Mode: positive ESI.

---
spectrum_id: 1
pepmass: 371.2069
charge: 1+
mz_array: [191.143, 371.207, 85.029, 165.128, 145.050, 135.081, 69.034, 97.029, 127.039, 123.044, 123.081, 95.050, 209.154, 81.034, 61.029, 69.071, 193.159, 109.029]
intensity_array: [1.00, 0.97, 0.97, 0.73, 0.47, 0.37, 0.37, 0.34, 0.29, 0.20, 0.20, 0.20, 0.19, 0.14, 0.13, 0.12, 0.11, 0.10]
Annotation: The ion is C19H31O7+. Confidence 0.97. Collision energy 27.5.
Annotated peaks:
371.207: C19H31O7+ precursor
209.154: C13H21O2+
193.159: C13H21O+
191.143: C13H19O+
165.128: C11H17O+
145.050: C6H9O4+
135.081: C9H11O+
127.039: C6H7O3+
123.081: C8H11O+
123.044: C7H7O2+
109.029: C6H5O2+
97.029: C5H5O2+
95.050: C6H7O+
85.029: C4H5O2+
81.034: C5H5O+
69.071: C5H9+
69.034: C4H5O+
61.029: C2H5O2+

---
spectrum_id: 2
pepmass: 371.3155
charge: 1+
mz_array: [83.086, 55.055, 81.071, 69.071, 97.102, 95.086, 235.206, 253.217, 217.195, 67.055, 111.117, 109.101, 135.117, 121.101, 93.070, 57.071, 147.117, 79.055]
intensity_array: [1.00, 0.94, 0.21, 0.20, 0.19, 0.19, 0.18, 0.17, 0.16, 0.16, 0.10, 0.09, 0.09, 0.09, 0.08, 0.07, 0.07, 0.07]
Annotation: Ion C22H43O4+, likely [M+H]+ of C22H42O4; structure open. Confidence 0.94. Collision energy 27.5.
Chance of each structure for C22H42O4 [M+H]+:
CCC=CCCOC(=O)CCCCCCCCC(O)CCCCCCO (in silico) (11%)
other (89%)
Annotated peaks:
253.217: C16H29O2+
147.117: C11H15+
135.117: C10H15+
121.101: C9H13+
111.117: C8H15+
109.101: C8H13+
97.102: C7H13+
95.086: C7H11+
93.070: C7H9+
83.086: C6H11+
81.071: C6H9+
79.055: C6H7+
69.071: C5H9+
67.055: C5H7+
57.071: C4H9+
55.055: C4H7+

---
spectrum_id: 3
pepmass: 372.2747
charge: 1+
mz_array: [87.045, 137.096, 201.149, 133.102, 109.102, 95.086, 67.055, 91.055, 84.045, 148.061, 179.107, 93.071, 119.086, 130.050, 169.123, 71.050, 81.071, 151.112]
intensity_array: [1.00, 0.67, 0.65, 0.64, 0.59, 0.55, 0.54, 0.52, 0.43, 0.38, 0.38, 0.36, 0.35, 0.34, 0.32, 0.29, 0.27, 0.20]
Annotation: The ion is C20H38NO5+. Confidence 1.00. Collision energy 27.5.
Annotated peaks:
201.149: C11H21O3+
179.107: C11H15O2+
169.123: C10H17O2+
151.112: C10H15O+
137.096: C9H13O+
133.102: C10H13+
119.086: C9H11+
109.102: C8H13+
95.086: C7H11+
93.071: C7H9+
91.055: C7H7+
87.045: C4H7O2+
81.071: C6H9+
71.050: C4H7O+
67.055: C5H7+

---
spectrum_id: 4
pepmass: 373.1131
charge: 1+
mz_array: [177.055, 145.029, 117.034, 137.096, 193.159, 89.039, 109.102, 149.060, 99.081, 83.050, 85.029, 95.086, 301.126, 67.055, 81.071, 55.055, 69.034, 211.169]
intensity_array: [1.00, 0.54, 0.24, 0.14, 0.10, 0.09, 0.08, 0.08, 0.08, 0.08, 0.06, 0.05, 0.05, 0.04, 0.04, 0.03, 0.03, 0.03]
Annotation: Ion C16H21O10+, likely [M+H]+ of C16H20O10; structure open. Confidence 0.99. Collision energy 27.5.
Annotated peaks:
177.055: C10H9O3+
149.060: C9H9O2+
145.029: C9H5O2+
137.096: C9H13O+
117.034: C8H5O+
109.102: C8H13+
99.081: C6H11O+
95.086: C7H11+
89.039: C7H5+
85.029: C4H5O2+
83.050: C5H7O+
67.055: C5H7+

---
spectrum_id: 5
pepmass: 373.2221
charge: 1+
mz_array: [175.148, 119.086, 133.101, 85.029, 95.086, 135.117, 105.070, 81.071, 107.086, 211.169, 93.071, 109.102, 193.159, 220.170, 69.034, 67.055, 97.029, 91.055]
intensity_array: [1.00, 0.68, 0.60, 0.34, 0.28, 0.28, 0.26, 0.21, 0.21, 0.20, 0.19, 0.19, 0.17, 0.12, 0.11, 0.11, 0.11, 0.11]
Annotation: Ion C19H33O7+, likely [M+H]+ of C19H32O7; structure open. Confidence 0.88. Collision energy 27.5.
Annotated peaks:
211.169: C13H23O2+
193.159: C13H21O+
175.148: C13H19+
135.117: C10H15+
133.101: C10H13+
119.086: C9H11+
109.102: C8H13+
107.086: C8H11+
105.070: C8H9+
97.029: C5H5O2+
95.086: C7H11+
93.071: C7H9+
91.055: C7H7+
85.029: C4H5O2+
81.071: C6H9+
69.034: C4H5O+
67.055: C5H7+

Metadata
Organism listed for the study: Robinia pseudoacacia
Mass spectrometer: Q Exactive
Dataset: Reference metabolome of Robinia pseudoacacia, several tissues, redundant spectra removed
